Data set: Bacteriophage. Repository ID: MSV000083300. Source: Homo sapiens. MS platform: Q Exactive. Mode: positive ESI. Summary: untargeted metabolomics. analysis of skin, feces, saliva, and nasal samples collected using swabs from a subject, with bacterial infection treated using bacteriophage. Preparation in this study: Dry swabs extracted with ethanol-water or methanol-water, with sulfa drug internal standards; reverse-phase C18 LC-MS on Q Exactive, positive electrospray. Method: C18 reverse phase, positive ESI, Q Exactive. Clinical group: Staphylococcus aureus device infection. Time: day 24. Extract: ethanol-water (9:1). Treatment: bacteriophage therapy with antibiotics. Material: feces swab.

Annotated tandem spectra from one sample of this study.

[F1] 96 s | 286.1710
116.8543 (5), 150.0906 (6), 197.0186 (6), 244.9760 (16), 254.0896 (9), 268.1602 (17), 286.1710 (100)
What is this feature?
Unassigned.

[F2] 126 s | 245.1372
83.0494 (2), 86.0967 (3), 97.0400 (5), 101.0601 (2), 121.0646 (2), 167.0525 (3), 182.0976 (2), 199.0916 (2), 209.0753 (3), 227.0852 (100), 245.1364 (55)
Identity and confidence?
Not annotated.
